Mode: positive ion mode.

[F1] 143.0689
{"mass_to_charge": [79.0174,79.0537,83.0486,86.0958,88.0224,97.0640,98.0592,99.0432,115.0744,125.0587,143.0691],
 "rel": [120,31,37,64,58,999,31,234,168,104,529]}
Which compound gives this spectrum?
Ion formula C7H11O3+; adduct and structure open. (p = 0.99). RT 34 s.
Fragment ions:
- 143.0691 C7H11O3+ (precursor)
- 125.0587 C7H9O2+ (H2O lost)
- 115.0744 C6H11O2+ (CO lost)
- 99.0432 C5H7O2+ (C2H4O lost)
- 97.0640 C6H9O+ (CH2O2 lost)
- 79.0174 C5H3O+ (C2H8O2 lost)

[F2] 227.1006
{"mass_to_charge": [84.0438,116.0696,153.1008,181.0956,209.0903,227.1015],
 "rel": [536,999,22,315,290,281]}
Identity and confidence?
Tentative: PyroGlu-Pro (C10H14N2O4, [M+H]+), C(=O)(O)C1CCCN1C(=O)C1CCC(=O)N1, or a close isomer. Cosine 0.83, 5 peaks. RT 36 s.
Fragment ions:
- 227.1015 C10H15N2O4+ (precursor)
- 209.0903 C10H13N2O3+ (H2O lost)
- 181.0956 C9H13N2O2+ (CH2O2 lost)
- 116.0696 C5H10NO2+ (C5H5NO2 lost)
- 84.0438 C4H6NO+ (C6H9NO3 lost)

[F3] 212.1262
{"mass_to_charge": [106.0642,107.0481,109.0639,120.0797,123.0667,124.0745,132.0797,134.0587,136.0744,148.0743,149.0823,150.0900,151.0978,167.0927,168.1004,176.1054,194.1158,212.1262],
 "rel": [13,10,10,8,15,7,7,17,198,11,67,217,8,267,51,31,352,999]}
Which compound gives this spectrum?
Likely formula C11H17NO3 ([M+H]+, ion C11H18NO3+). (p = 1.00). RT 36 s.
Fragment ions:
- 212.1262 C11H18NO3+ (precursor)
- 194.1158 C11H16NO2+ (H2O lost)
- 176.1054 C11H14NO+ (2 H2O lost)
- 168.1004 C9H14NO2+ (C2H4O lost)
- 167.0927 C9H13NO2+•
- 150.0900 C9H12NO+ (C2H6O2 lost)
- 149.0823 C9H11NO+•
- 136.0744 C8H10NO+ (C3H8O2 lost)
- 134.0587 C8H8NO+ (C3H10O2 lost)
Candidates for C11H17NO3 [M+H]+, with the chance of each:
- 5-[bis(2-hydroxyethyl)amino]-2-methylphenol, Cc1ccc(N(CCO)CCO)cc1O, p=0.17
- Cc1ccc(O)c(N(CCO)CCO)c1 (in silico), p=0.07
- Cc1ccc(N(CCO)CCO)c(O)c1 (in silico), p=0.03
- none of these, p=0.73

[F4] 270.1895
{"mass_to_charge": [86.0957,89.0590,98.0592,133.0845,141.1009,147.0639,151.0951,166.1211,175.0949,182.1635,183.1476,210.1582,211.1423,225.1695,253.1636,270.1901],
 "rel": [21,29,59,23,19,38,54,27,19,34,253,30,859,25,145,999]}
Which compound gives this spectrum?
Likely formula C12H23N5O2 ([M+H]+, ion C12H24N5O2+). (p = 0.96). RT 36 s.
Fragment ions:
- 270.1901 C12H24N5O2+ (precursor)
- 253.1636 C12H21N4O2+ (NH3 lost)
- 211.1423 C11H19N2O2+ (CH5N3 lost)
- 183.1476 C10H19N2O+ (C2H5N3O lost)
- 98.0592 C5H8NO+ (C7H16N4O lost)
Candidates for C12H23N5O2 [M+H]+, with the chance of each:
- cyclo(L-Leu-Arg), CC(C)CC1NC(=O)C(CCCNC(=N)N)NC1=O, p=0.44
- CCC(C)C1NC(=O)C(CCCNC(=N)N)NC1=O (in silico), p=0.07
- none of these, p=0.49

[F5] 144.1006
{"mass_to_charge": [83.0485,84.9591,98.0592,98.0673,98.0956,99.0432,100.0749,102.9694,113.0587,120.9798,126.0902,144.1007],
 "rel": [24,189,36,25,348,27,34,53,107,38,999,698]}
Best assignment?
Ion formula C7H14NO2+; adduct and structure open. (p = 1.00). RT 41 s.
Fragment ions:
- 144.1007 C7H14NO2+ (precursor)
- 126.0902 C7H12NO+ (H2O lost)
- 113.0587 C6H9O2+ (CH5N lost)
- 98.0956 C6H12N+ (CH2O2 lost)

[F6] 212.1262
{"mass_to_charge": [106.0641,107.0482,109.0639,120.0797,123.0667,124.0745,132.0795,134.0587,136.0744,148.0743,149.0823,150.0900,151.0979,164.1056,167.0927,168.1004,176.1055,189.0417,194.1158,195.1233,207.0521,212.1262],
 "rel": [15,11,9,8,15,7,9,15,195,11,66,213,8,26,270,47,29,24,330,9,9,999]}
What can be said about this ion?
Likely formula C11H17NO3 ([M+H]+, ion C11H18NO3+). (p = 1.00). RT 43 s.
Fragment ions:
- 212.1262 C11H18NO3+ (precursor)
- 194.1158 C11H16NO2+ (H2O lost)
- 176.1055 C11H14NO+ (2 H2O lost)
- 168.1004 C9H14NO2+ (C2H4O lost)
- 167.0927 C9H13NO2+•
- 164.1056 C10H14NO+ (CH4O2 lost)
- 150.0900 C9H12NO+ (C2H6O2 lost)
- 149.0823 C9H11NO+•
- 136.0744 C8H10NO+ (C3H8O2 lost)
- 134.0587 C8H8NO+ (C3H10O2 lost)
- 106.0641 C7H8N+ (C4H10O3 lost)
Candidates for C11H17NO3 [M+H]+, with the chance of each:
- 5-[bis(2-hydroxyethyl)amino]-2-methylphenol, Cc1ccc(N(CCO)CCO)cc1O, p=0.17
- Cc1ccc(O)c(N(CCO)CCO)c1 (in silico), p=0.07
- Cc1ccc(N(CCO)CCO)c(O)c1 (in silico), p=0.03
- none of these, p=0.73

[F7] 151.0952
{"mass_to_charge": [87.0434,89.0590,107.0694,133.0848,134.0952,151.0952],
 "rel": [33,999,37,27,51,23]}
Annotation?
Ion formula C6H15O4+; adduct and structure open. (p = 1.00). RT 43 s.
Fragment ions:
- 151.0952 C6H15O4+ (precursor)
- 89.0590 C4H9O2+ (C2H6O2 lost)

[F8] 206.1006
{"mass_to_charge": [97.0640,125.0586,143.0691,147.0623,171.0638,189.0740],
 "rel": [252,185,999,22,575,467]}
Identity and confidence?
Likely formula C8H12O5 ([M+NH4]+, ion C8H16NO5+). (p = 0.96). RT 44 s.
Fragment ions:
- 189.0740 C8H13O5+ (NH3 lost)
- 171.0638 C8H11O4+ (H2O + NH3 lost)
- 143.0691 C7H11O3+ (CH5NO2 lost)
- 125.0586 C7H9O2+ (CH7NO3 lost)
- 97.0640 C6H9O+ (C2H7NO4 lost)

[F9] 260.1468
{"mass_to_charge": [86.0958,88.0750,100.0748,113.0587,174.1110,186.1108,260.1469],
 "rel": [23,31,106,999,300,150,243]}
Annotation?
Ion formula C12H22NO5+; adduct and structure open. Class: Carboxylic acids and derivatives. (p = 0.94). RT 45 s.
Fragment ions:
- 260.1469 C12H22NO5+ (precursor)
- 186.1108 C9H16NO3+ (C3H6O2 lost)
- 174.1110 C8H16NO3+ (C4H6O2 lost)
- 113.0587 C6H9O2+ (C6H13NO3 lost)
- 100.0748 C5H10NO+ (C7H12O4 lost)

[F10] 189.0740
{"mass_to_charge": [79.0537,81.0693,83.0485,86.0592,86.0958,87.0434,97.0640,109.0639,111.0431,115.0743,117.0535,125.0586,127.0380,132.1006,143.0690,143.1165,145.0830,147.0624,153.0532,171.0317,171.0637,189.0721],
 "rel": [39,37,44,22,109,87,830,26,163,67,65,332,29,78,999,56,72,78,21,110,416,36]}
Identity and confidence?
Level 4: C8H13O5+. May be an in-source fragment of F8. RT 45 s.
Fragment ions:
- 189.0721 C8H13O5+ (precursor)
- 171.0637 C8H11O4+ (H2O lost)
- 143.0690 C7H11O3+ (CH2O2 lost)
- 125.0586 C7H9O2+ (CH2O2 + H2O lost)
- 117.0535 C5H9O3+ (C3H4O2 lost)
- 115.0743 C6H11O2+ (C2H2O3 lost)
- 111.0431 C6H7O2+ (C2H6O3 lost)
- 97.0640 C6H9O+ (C2H4O4 lost)
- 87.0434 C4H7O2+ (C4H6O3 lost)
- 83.0485 C5H7O+ (C3H6O4 lost)

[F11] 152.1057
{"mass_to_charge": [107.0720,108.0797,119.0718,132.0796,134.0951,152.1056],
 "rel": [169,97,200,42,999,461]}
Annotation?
Likely formula C9H13NO ([M+H]+, ion C9H14NO+). (p = 0.99). RT 46 s.
Fragment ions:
- 152.1056 C9H14NO+ (precursor)
- 134.0951 C9H12N+ (H2O lost)
- 119.0718 C8H9N+•
- 108.0797 C7H10N+ (C2H4O lost)
- 107.0720 C7H9N+•

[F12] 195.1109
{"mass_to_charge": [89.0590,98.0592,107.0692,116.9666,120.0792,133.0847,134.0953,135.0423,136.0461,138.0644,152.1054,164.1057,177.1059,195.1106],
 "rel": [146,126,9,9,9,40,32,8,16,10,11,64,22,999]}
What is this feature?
Ion formula C10H15N2O2+; adduct and structure open. (p = 0.99). RT 48 s.
Fragment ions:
- 195.1106 C10H15N2O2+ (precursor)
- 152.1054 C9H14NO+ (HNCO lost)
- 135.0423 C8H7O2+ (C2H8N2 lost)
- 134.0953 C9H12N+ (CH3NO2 lost)
- 120.0792 C8H10N+ (C2H5NO2 lost)
- 98.0592 C5H8NO+ (C5H7NO lost)

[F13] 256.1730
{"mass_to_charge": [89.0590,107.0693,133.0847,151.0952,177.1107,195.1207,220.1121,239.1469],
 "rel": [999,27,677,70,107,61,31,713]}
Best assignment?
Best structure, with high confidence: pentaethylene glycol, OCCOCCOCCOCCOCCO (C10H22O6, [M+NH4]+). Class: Organooxygen compounds. (p = 0.91). RT 49 s.
Fragment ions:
- 239.1469 C10H23O6+ (NH3 lost)
- 195.1207 C8H19O5+ (C2H7NO lost)
- 177.1107 C8H17O4+ (C2H9NO2 lost)
- 151.0952 C6H15O4+ (C4H11NO2 lost)
- 133.0847 C6H13O3+ (C4H13NO3 lost)
- 89.0590 C4H9O2+ (C6H17NO4 lost)
Candidates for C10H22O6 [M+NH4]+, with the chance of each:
- pentaethylene glycol, OCCOCCOCCOCCOCCO, p=0.91
- none of these, p=0.09

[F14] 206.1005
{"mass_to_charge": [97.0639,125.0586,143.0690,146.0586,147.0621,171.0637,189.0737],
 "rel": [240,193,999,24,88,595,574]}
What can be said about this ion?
Likely formula C8H12O5 ([M+NH4]+, ion C8H16NO5+). (p = 0.96). RT 49 s.
Fragment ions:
- 189.0737 C8H13O5+ (NH3 lost)
- 171.0637 C8H11O4+ (H2O + NH3 lost)
- 143.0690 C7H11O3+ (CH5NO2 lost)
- 125.0586 C7H9O2+ (CH7NO3 lost)
- 97.0639 C6H9O+ (C2H7NO4 lost)

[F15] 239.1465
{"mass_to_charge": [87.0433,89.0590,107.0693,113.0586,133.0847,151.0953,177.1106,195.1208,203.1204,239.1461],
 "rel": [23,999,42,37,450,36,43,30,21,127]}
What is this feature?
Ion formula C10H23O6+; adduct and structure open. (p = 1.00). RT 51 s.
Fragment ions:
- 239.1461 C10H23O6+ (precursor)
- 177.1106 C8H17O4+ (C2H6O2 lost)
- 133.0847 C6H13O3+ (C4H10O3 lost)
- 107.0693 C4H11O3+ (C6H12O3 lost)
- 89.0590 C4H9O2+ (C6H14O4 lost)

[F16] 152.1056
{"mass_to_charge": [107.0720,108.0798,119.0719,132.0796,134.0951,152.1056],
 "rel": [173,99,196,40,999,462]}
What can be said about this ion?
Ion formula C9H14NO+; adduct and structure open. (p = 1.00). RT 52 s.
Fragment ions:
- 152.1056 C9H14NO+ (precursor)
- 134.0951 C9H12N+ (H2O lost)
- 119.0719 C8H9N+•
- 108.0798 C7H10N+ (C2H4O lost)
- 107.0720 C7H9N+•

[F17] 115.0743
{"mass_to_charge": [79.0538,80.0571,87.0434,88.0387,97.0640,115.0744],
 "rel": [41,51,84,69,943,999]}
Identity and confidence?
Ion formula C6H11O2+; adduct and structure open. (p = 1.00). RT 52 s.
Fragment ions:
- 115.0744 C6H11O2+ (precursor)
- 97.0640 C6H9O+ (H2O lost)
- 87.0434 C4H7O2+ (C2H4 lost)
- 79.0538 C6H7+ (2 H2O lost)

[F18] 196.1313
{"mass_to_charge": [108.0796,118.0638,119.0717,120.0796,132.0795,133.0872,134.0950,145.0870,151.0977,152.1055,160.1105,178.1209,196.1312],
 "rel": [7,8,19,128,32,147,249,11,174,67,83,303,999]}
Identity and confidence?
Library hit: 2,2'-[(4-Methylphenyl)imino]diethanol; C11H17NO2; [M+H]+; Cc1ccc(N(CCO)CCO)cc1. RT 54 s.
Fragment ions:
- 196.1312 C11H18NO2+ (precursor)
- 178.1209 C11H16NO+ (H2O lost)
- 160.1105 C11H14N+ (2 H2O lost)
- 152.1055 C9H14NO+ (C2H4O lost)
- 151.0977 C9H13NO+•
- 134.0950 C9H12N+ (C2H6O2 lost)
- 132.0795 C9H10N+ (C2H8O2 lost)
- 120.0796 C8H10N+ (C3H8O2 lost)
- 118.0638 C8H8N+ (C3H10O2 lost)
- 108.0796 C7H10N+ (C4H8O2 lost)

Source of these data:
Organism: Homo sapiens
Mass spectrometer: Q Exactive
Sample: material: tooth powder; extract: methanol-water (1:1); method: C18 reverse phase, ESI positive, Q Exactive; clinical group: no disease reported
Project: phase2 1000 teeth
Repository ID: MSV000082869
